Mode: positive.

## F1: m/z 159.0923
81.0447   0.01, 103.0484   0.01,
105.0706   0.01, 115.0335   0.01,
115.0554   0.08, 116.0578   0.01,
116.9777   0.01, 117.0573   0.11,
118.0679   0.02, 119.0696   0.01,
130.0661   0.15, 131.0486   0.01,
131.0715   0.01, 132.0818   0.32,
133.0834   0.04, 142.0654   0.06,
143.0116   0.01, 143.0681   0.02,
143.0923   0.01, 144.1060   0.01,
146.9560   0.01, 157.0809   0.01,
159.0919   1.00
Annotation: Ion C10H11N2+, likely [M+H]+ of C10H10N2; structure open. Estimated probability 0.96. Retention time: 51 s.
Candidates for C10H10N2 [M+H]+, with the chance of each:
  1,2,3,4-tetrahydropyrrolo[2,3-b]indole, c1ccc2c3c([nH]c2c1)NCC3: 0.29
  4-(1H-pyridin-4-ylidene)-1H-pyridine, C1=CC(=C2C=CNC=C2)C=CN1: 0.07
  3-(aziridin-2-yl)-1H-indole, c1ccc2c(C3CN3)c[nH]c2c1: 0.05
  1,2,3,4-tetrahydropyrrolo[3,4-b]indole, c1ccc2c3c([nH]c2c1)CNC3: 0.05
  2-(1H-indol-3-yl)ethanimine, N=CCc1c[nH]c2ccccc12: 0.04
  other: 0.50
Peak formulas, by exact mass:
  115.0554 C9H7+ (loss of CH4N2)
  117.0573 C8H7N+•
  130.0661 C9H8N+ (loss of CH3N)
  132.0818 C9H10N+ (loss of HCN)
  142.0654 C10H8N+ (loss of NH3)
  159.0919 C10H11N2+ precursor

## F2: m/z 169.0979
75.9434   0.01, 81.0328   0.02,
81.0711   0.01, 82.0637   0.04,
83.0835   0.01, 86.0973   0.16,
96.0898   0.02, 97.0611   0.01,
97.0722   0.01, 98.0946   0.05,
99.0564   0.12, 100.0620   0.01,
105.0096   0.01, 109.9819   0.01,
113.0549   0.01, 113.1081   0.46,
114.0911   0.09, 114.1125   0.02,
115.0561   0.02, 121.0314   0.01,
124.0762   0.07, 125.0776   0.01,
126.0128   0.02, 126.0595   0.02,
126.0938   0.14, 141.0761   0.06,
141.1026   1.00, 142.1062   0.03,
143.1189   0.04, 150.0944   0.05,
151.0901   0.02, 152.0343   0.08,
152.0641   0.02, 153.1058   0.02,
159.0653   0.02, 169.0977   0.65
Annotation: Composition C8H13N2O2+; not identified further. Estimated probability 0.99. Retention time: 67 s.
Peak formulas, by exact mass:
  86.0973 C5H12N+ (loss of C3HNO2)
  99.0564 C4H7N2O+ (loss of C4H6O)
  113.1081 C6H13N2+ (loss of C2O2)
  114.0911 C6H12NO+ (loss of C2HNO)
  124.0762 C7H10NO+ (loss of CH3NO)
  141.1026 C7H13N2O+ (loss of CO)
  169.0977 C8H13N2O2+ precursor

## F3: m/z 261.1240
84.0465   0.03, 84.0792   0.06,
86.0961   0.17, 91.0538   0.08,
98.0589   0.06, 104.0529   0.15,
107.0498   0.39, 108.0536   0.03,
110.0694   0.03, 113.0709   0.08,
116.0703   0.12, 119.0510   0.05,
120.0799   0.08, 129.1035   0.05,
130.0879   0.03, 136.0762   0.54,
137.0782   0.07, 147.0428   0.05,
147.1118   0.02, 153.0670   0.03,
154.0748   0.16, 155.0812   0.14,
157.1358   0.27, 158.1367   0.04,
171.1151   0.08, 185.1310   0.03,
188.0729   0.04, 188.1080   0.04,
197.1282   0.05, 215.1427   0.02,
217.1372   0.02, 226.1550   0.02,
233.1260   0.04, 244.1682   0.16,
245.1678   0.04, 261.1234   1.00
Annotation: Composition C14H17N2O3+; not identified further. Likely class: Carboxylic acids and derivatives. May be an in-source fragment. Estimated probability 1.00. Retention time: 94 s.
Peak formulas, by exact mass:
  86.0961 C5H12N+ (loss of C9H5NO3)
  91.0538 C7H7+ (loss of C7H10N2O3)
  107.0498 C7H7O+ (loss of C7H10N2O2)
  113.0709 C5H9N2O+ (loss of C9H8O2)
  116.0703 C5H10NO2+ (loss of C9H7NO)
  120.0799 C8H10N+ (loss of C6H7NO3)
  129.1035 C6H13N2O+ (loss of C8H4O2)
  136.0762 C8H10NO+ (loss of C6H7NO2)
  153.0670 C7H9N2O2+ (loss of C7H8O)
  154.0748 C7H10N2O2+•
  155.0812 C7H11N2O2+ (loss of C7H6O)
  188.1080 C12H14NO+ (loss of C2H3NO2)
  261.1234 C14H17N2O3+ precursor

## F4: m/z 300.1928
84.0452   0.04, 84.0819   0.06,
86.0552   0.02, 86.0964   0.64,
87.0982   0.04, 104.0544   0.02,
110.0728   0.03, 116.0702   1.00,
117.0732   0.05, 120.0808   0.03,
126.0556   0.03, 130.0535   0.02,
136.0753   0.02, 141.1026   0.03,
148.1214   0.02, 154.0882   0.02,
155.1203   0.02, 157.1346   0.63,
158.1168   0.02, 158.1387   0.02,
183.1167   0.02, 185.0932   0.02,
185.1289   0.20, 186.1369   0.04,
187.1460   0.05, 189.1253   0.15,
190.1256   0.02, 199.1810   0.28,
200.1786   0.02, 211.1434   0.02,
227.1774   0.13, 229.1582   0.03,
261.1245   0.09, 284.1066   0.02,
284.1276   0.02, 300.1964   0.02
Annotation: Ion C14H26N3O4+, likely [M+H]+ of C14H25N3O4; structure open. Estimated probability 0.94. Retention time: 94 s.
Candidates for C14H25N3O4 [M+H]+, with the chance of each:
  Ala-Ile-Pro, CCC(C)C(NC(=O)C(C)N)C(=O)N1CCCC1C(=O)O: 0.11
  Ala-Leu-Pro, CC(C)CC(NC(=O)C(C)N)C(=O)N1CCCC1C(=O)O: 0.09
  other: 0.80
Peak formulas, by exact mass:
  84.0819 C5H10N+
  86.0964 C5H12N+
  116.0702 C5H10NO2+ (loss of C9H16N2O2)
  157.1346 C8H17N2O+ (loss of C6H9NO3)
  185.1289 C9H17N2O2+ (loss of C5H9NO2)
  187.1460 C9H19N2O2+ (loss of C5H7NO2)
  189.1253 C11H15N3+•
  199.1810 C11H23N2O+ (loss of C3H3NO3)
  227.1774 C12H23N2O2+ (loss of C2H3NO2)

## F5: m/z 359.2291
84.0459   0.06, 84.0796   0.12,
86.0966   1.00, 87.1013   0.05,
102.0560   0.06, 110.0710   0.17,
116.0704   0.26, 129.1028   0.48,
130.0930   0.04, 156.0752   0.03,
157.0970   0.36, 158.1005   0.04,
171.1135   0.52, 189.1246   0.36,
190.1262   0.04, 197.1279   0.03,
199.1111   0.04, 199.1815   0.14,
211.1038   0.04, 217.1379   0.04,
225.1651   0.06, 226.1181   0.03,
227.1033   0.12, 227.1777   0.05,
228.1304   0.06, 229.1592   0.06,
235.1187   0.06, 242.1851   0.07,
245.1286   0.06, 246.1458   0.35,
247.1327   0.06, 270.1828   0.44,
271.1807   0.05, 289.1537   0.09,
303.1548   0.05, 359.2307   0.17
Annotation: Ion C16H31N4O5+, likely [M+H]+ of C16H30N4O5; structure open. Likely class: Polypeptides. Estimated probability 0.98. Retention time: 97 s.
Peak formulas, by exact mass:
  86.0966 C5H12N+
  102.0560 C4H8NO2+
  110.0710 C5H8N3+
  116.0704 C5H10NO2+
  129.1028 C6H13N2O+
  157.0970 C7H13N2O2+
  171.1135 C8H15N2O2+ (loss of C8H16N2O3)
  189.1246 C8H17N2O3+ (loss of C8H14N2O2)
  199.1815 C11H23N2O+ (loss of C5H8N2O4)
  227.1033 C10H15N2O4+ (loss of C6H16N2O)
  227.1777 C12H23N2O2+ (loss of C4H8N2O3)
  242.1851 C12H24N3O2+ (loss of C4H7NO3)
  245.1286 C14H17N2O2+ (loss of C2H14N2O3)
  246.1458 C10H20N3O4+ (loss of C6H11NO)
  270.1828 C13H24N3O3+ (loss of C3H7NO2)
  359.2307 C16H31N4O5+ precursor

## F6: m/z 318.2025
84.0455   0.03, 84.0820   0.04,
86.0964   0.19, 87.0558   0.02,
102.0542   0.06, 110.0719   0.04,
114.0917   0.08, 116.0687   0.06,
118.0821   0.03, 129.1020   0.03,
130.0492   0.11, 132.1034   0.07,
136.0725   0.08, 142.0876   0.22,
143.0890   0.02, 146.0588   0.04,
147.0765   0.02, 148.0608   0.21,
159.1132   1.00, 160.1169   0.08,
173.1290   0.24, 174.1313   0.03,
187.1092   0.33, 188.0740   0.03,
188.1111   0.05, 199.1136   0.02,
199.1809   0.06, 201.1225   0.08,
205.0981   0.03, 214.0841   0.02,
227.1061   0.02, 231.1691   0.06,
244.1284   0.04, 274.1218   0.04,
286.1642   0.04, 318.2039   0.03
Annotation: Ion C14H28N3O5+, likely [M+H]+ of C14H27N3O5; structure open. Likely class: Carboxylic acids and derivatives. Estimated probability 0.94. Retention time: 109 s.
Candidates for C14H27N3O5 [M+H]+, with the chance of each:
  Ser-Val-Leu, CC(C)CC(NC(=O)C(NC(=O)C(N)CO)C(C)C)C(=O)O: 0.06
  Ser-Val-Ile, CCC(C)C(NC(=O)C(NC(=O)C(N)CO)C(C)C)C(=O)O: 0.04
  other: 0.90
Peak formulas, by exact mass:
  86.0964 C5H12N+
  102.0542 C4H8NO2+
  114.0917 C6H12NO+
  130.0492 C5H8NO3+ (loss of C9H20N2O2)
  132.1034 C6H14NO2+ (loss of C8H14N2O3)
  136.0725 C3H10N3O3+ (loss of C11H18O2)
  142.0876 C7H12NO2+ (loss of C7H16N2O3)
  148.0608 C5H10NO4+ (loss of C9H18N2O)
  159.1132 C7H15N2O2+ (loss of C7H13NO3)
  173.1290 C8H17N2O2+ (loss of C6H11NO3)
  187.1092 C8H15N2O3+ (loss of C6H13NO2)
  199.1809 C11H23N2O+ (loss of C3H5NO4)
  201.1225 C9H17N2O3+ (loss of C5H11NO2)
  231.1691 C11H23N2O3+ (loss of C3H5NO2)
  318.2039 C14H28N3O5+ precursor

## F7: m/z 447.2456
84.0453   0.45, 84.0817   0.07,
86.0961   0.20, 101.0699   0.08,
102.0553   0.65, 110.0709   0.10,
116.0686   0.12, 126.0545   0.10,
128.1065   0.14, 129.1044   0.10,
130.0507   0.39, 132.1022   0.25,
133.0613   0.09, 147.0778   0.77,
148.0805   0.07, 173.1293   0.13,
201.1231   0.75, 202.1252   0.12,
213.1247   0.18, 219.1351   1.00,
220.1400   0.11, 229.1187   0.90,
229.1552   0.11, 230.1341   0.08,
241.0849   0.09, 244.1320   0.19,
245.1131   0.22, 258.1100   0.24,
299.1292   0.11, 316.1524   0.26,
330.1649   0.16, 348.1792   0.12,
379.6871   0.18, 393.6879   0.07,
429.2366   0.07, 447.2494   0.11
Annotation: Ion C19H35N4O8+, likely [M+H]+ of C19H34N4O8; structure open. Estimated probability 0.98. Retention time: 117 s.
Peak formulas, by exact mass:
  84.0453 C4H6NO+
  84.0817 C5H10N+
  86.0961 C5H12N+
  101.0699 C4H9N2O+
  102.0553 C4H8NO2+
  110.0709 C5H8N3+
  126.0545 C6H8NO2+
  128.1065 C7H14NO+
  130.0507 C5H8NO3+
  132.1022 C6H14NO2+
  133.0613 C4H9N2O3+
  147.0778 C5H11N2O3+
  173.1293 C8H17N2O2+
  201.1231 C9H17N2O3+
  213.1247 C10H17N2O3+
  219.1351 C9H19N2O4+
  229.1187 C10H17N2O4+
  229.1552 C11H21N2O3+
  245.1131 C10H17N2O5+
  258.1100 C10H16N3O5+ (loss of C9H19NO3)
  330.1649 C14H24N3O6+ (loss of C5H11NO2)
  348.1792 C14H26N3O7+ (loss of C5H9NO)
  429.2366 C19H33N4O7+ (loss of H2O)
  447.2494 C19H35N4O8+ precursor

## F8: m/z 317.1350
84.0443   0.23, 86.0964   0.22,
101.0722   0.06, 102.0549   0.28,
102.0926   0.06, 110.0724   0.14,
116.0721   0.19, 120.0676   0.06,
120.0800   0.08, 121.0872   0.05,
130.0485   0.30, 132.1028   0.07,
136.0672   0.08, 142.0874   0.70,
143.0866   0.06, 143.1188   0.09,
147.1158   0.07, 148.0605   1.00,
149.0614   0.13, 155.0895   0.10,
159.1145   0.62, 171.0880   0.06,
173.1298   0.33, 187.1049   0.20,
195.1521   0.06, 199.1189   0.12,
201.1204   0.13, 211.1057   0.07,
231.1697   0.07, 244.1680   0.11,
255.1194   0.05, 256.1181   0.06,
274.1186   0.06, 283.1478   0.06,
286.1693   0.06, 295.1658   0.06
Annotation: Ion C13H21N2O7+, likely [M+H]+ of C13H20N2O7; structure open. Likely class: Carboxylic acids and derivatives. Estimated probability 0.91. Retention time: 117 s.
Peak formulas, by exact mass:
  84.0443 C4H6NO+
  86.0964 C5H12N+
  101.0722 C4H9N2O+
  102.0549 C4H8NO2+
  102.0926 C5H12NO+
  120.0800 C8H10N+ (loss of C5H11NO7)
  121.0872 C5H13O3+ (loss of C8H8N2O4)
  132.1028 C6H14NO2+ (loss of C7H7NO5)
  142.0874 C7H12NO2+ (loss of C6H9NO5)
  143.0866 C11H11+ (loss of C2H10N2O7)
  143.1188 C7H15N2O+ (loss of C6H6O6)
  148.0605 C5H10NO4+ (loss of C8H11NO3)
  173.1298 C8H17N2O2+ (loss of C5H4O5)
  256.1181 C12H18NO5+ (loss of CH3NO2)

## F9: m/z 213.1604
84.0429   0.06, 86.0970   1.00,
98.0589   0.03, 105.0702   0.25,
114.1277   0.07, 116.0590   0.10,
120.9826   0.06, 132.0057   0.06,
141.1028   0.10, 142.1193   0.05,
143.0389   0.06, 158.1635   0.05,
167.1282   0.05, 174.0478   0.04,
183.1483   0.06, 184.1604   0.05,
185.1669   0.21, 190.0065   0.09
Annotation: Ion C11H21N2O2+, likely [M+H]+ of C11H20N2O2; structure open. Likely class: Carboxylic acids and derivatives. Estimated probability 0.91. Retention time: 118 s.
Peak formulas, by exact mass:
  86.0970 C5H12N+ (loss of C6H9NO2)
  105.0702 C8H9+ (loss of C3H12N2O2)
  114.1277 C7H16N+ (loss of C4H5NO2)
  141.1028 C7H13N2O+ (loss of C4H8O)
  183.1483 C10H19N2O+ (loss of CH2O)

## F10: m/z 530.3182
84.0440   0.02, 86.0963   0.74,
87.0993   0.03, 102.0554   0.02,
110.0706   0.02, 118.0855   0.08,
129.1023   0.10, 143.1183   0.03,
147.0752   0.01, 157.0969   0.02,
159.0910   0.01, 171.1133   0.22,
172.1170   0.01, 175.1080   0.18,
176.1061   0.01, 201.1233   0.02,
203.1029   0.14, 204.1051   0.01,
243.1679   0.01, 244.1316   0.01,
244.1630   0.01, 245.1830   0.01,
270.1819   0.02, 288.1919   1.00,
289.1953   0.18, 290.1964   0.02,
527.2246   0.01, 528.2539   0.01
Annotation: Ion C24H44N5O8+, likely [M+H]+ of C24H43N5O8; structure open. Estimated probability 0.97. Retention time: 128 s.
Peak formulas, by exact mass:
  86.0963 C5H12N+
  129.1023 C6H13N2O+
  171.1133 C8H15N2O2+
  175.1080 C7H15N2O3+
  203.1029 C8H15N2O4+
  288.1919 C13H26N3O4+

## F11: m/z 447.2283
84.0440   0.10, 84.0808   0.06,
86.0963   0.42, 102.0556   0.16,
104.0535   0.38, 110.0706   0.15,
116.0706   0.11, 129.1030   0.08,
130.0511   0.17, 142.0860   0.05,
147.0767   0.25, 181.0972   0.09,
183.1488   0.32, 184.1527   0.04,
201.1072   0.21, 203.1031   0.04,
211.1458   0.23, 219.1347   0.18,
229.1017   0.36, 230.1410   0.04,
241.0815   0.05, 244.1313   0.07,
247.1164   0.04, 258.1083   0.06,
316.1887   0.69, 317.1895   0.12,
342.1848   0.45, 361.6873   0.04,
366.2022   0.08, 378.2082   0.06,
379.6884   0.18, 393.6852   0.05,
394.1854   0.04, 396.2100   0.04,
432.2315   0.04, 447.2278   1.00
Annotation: Ion C19H35N4O6S+, likely [M+H]+ of C19H34N4O6S; structure open. Estimated probability 0.97. Retention time: 131 s.
Candidates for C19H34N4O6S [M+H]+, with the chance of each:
  CSCCC(N)C(=O)N1CCCC1C(=O)NC(CC(C)C)C(=O)NC(CO)C(=O)O (in silico): 0.08
  CCC(C)C(NC(=O)C1CCCN1C(=O)C(N)CCSC)C(=O)NC(CO)C(=O)O (in silico): 0.07
  other: 0.85
Peak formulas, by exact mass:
  84.0440 C4H6NO+
  84.0808 C5H10N+
  86.0963 C5H12N+
  102.0556 C4H8NO2+
  104.0535 C4H10NS+
  110.0706 C5H8N3+
  116.0706 C5H10NO2+
  129.1030 C6H13N2O+
  130.0511 C5H8NO3+
  142.0860 C7H12NO2+
  147.0767 C5H11N2O3+
  181.0972 C9H13N2O2+
  183.1488 C10H19N2O+
  201.1072 C9H17N2OS+
  203.1031 C8H15N2O4+
  211.1458 C11H19N2O2+
  219.1347 C9H19N2O4+
  258.1083 C10H16N3O5+ (loss of C9H19NOS)
  316.1887 C14H26N3O5+ (loss of C5H9NOS)
  342.1848 C16H28N3O3S+ (loss of C3H7NO3)
  366.2022 C18H28N3O5+ (loss of CH7NOS)
  378.2082 C16H32N3O5S+ (loss of C3H3NO)
  447.2278 C19H35N4O6S+ precursor

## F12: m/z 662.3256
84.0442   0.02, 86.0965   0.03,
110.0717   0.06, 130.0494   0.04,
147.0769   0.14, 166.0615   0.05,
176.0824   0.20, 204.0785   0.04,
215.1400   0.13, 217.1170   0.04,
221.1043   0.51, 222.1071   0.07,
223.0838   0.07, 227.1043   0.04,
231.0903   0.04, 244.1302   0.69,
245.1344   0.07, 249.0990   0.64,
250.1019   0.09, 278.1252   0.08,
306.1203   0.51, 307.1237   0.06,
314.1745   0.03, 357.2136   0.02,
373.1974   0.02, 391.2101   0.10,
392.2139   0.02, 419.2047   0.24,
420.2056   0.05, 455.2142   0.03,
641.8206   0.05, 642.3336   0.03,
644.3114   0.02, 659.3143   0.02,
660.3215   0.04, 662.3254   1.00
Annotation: Ion C29H44N9O9+, likely [M+H]+ of C29H43N9O9; structure open. Likely class: Polypeptides. Estimated probability 0.95. Retention time: 134 s.
Candidates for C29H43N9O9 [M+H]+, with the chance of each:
  CC(C)CC(NC(=O)CNC(=O)C(Cc1cnc[nH]1)NC(=O)C1CCC(=O)N1)C(=O)N1CCCC1C(=O)NC(CCC(N)=O)C(=O)O (in silico): 0.12
  CCC(C)C(NC(=O)CNC(=O)C(Cc1cnc[nH]1)NC(=O)C1CCC(=O)N1)C(=O)N1CCCC1C(=O)NC(CCC(N)=O)C(=O)O (in silico): 0.09
  other: 0.79
Peak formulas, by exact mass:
  110.0717 C5H8N3+
  130.0494 C5H8NO3+
  147.0769 C5H11N2O3+
  166.0615 C7H8N3O2+
  176.0824 C9H10N3O+
  215.1400 C10H19N2O3+
  221.1043 C10H13N4O2+
  223.0838 C9H11N4O3+

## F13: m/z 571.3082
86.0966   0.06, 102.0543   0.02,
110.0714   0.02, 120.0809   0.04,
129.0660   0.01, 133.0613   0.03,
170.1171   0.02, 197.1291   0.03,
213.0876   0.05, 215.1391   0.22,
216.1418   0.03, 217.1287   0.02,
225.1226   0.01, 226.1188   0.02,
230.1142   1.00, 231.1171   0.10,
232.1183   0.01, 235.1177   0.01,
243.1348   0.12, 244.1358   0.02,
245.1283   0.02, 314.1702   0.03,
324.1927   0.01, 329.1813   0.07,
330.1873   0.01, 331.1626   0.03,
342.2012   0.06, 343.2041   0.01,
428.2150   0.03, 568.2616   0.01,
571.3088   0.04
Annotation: Ion C25H43N6O9+, likely [M+H]+ of C25H42N6O9; structure open. Likely class: Polypeptides. Estimated probability 0.98. Retention time: 135 s.
Candidates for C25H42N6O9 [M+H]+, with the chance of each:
  CCC(C)C(NC(=O)C(N)CCC(=O)O)C(=O)NC(C(=O)N1CCCC1C(=O)NC(CC(N)=O)C(=O)O)C(C)C: 0.49
  other: 0.51
Peak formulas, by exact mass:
  86.0966 C5H12N+
  215.1391 C10H19N2O3+
  230.1142 C9H16N3O4+
  571.3088 C25H43N6O9+ precursor

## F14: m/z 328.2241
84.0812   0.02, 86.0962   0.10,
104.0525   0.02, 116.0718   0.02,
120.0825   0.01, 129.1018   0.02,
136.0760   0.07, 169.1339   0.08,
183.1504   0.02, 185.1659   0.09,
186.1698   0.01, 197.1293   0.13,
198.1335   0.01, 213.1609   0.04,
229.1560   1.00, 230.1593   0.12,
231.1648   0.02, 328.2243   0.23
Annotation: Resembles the [M+H]+ spectrum of Valylproline (CC(C)C(N)C(=O)N1CCCC1C(=O)O, m/z 215.1390); the precursor differs by +C6H11NO. 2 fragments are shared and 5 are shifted. That gives C16H29N3O4 ([M+H]+). The scaffold is a hypothesis. Retention time: 137 s.
Peak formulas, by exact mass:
  84.0812 C5H10N+
  86.0962 C5H12N+
  116.0718 C5H10NO2+
  129.1018 C6H13N2O+ (loss of C10H17NO3)
  183.1504 C10H19N2O+ (loss of C6H11NO3)
  185.1659 C10H21N2O+ (loss of C6H9NO3)
  197.1293 C10H17N2O2+ (loss of C6H13NO2)
  229.1560 C11H21N2O3+ (loss of C5H9NO)
  328.2243 C16H30N3O4+ precursor

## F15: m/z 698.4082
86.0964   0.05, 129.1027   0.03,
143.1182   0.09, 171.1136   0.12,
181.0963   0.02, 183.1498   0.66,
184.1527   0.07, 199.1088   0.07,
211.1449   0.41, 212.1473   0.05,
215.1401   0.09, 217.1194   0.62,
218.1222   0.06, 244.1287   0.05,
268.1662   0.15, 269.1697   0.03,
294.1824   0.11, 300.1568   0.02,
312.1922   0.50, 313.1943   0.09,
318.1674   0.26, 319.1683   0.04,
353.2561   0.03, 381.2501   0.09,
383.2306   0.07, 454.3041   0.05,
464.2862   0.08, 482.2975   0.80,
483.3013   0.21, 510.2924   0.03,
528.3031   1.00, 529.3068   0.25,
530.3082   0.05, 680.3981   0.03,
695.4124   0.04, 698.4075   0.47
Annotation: Ion C32H56N7O10+, likely [M+H]+ of C32H55N7O10; structure open. Likely class: Polypeptides. Estimated probability 0.98. Retention time: 144 s.
Peak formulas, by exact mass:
  86.0964 C5H12N+
  143.1182 C7H15N2O+
  171.1136 C8H15N2O2+
  183.1498 C10H19N2O+
  199.1088 C9H15N2O3+
  211.1449 C11H19N2O2+
  215.1401 C10H19N2O3+
  244.1287 C10H18N3O4+
  268.1662 C13H22N3O3+
  294.1824 C15H24N3O3+

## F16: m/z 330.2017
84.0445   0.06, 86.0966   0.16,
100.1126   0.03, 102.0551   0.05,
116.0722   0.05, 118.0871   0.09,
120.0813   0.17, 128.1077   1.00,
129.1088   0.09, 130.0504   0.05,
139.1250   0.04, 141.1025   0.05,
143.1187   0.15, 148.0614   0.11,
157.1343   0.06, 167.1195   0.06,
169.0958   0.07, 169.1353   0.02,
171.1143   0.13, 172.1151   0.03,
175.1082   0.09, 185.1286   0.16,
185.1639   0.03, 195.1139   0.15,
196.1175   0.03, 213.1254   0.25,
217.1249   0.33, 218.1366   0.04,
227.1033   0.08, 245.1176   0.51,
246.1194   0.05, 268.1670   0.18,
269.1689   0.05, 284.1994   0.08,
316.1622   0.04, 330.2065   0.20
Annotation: Ion C15H28N3O5+, likely [M+H]+ of C15H27N3O5; structure open. Estimated probability 0.95. Retention time: 151 s.
Peak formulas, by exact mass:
  84.0445 C4H6NO+
  86.0966 C5H12N+
  102.0551 C4H8NO2+
  118.0871 C5H12NO2+
  120.0813 C8H10N+
  128.1077 C7H14NO+
  130.0504 C5H8NO3+
  141.1025 C7H13N2O+ (loss of C8H15NO4)
  143.1187 C7H15N2O+ (loss of C8H13NO4)
  148.0614 C5H10NO4+ (loss of C10H18N2O)
  157.1343 C8H17N2O+ (loss of C7H11NO4)
  167.1195 C9H15N2O+ (loss of C6H13NO4)
  171.1143 C8H15N2O2+ (loss of C7H13NO3)
  175.1082 C7H15N2O3+ (loss of C8H13NO2)
  185.1286 C9H17N2O2+ (loss of C6H11NO3)
  195.1139 C10H15N2O2+ (loss of C5H13NO3)
  213.1254 C10H17N2O3+ (loss of C5H11NO2)
  227.1033 C10H15N2O4+ (loss of C5H13NO)
  268.1670 C13H22N3O3+ (loss of C2H6O2)
  284.1994 C14H26N3O3+ (loss of CH2O2)
  330.2065 C15H28N3O5+ precursor

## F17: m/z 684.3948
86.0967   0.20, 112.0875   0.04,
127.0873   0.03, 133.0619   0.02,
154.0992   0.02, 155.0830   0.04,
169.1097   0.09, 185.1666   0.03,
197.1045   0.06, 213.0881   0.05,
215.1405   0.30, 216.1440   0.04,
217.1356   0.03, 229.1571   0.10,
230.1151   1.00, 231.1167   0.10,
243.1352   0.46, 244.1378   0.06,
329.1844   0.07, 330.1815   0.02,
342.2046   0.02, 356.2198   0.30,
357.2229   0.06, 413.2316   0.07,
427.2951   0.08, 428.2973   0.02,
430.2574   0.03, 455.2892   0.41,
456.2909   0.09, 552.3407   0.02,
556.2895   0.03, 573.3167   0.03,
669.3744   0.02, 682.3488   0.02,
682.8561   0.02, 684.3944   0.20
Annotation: Ion C31H54N7O10+, likely [M+H]+ of C31H53N7O10; structure open. Likely class: Carboxylic acids and derivatives. Estimated probability 0.91. Retention time: 152 s.
Peak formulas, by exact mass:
  86.0967 C5H12N+
  112.0875 C5H10N3+
  169.1097 C7H13N4O+
  197.1045 C8H13N4O2+
  215.1405 C10H19N2O3+
  684.3944 C31H54N7O10+ precursor

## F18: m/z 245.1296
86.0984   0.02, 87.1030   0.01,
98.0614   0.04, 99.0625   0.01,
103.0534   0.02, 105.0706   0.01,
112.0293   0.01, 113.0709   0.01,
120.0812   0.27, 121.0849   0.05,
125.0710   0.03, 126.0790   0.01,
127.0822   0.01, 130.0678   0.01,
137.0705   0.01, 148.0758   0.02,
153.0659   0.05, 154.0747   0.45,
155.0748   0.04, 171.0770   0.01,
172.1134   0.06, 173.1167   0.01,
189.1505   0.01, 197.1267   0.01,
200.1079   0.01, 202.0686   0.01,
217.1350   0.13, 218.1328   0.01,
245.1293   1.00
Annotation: Composition C14H17N2O2+; not identified further. Likely class: Carboxylic acids and derivatives. Estimated probability 1.00. Retention time: 153 s.
Peak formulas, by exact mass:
  98.0614 C5H8NO+ (loss of C9H9NO)
  120.0812 C8H10N+ (loss of C6H7NO2)
  125.0710 C6H9N2O+ (loss of C8H8O)
  148.0758 C9H10NO+ (loss of C5H7NO)
  153.0659 C7H9N2O2+ (loss of C7H8)
  154.0747 C7H10N2O2+•
  172.1134 C12H14N+ (loss of C2H3NO2)
  217.1350 C13H17N2O+ (loss of CO)
  245.1293 C14H17N2O2+ precursor

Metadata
Organism: Escherichia coli
Instrument: maXis 4G
Preparation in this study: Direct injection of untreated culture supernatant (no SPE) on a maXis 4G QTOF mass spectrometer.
Setting: American Gut bloom isolates
Extract: untreated, no SPE
Method: direct injection, maXis 4G
Material: culture supernatant
Project: AMG Bloom Attack untreated supernatant
MassIVE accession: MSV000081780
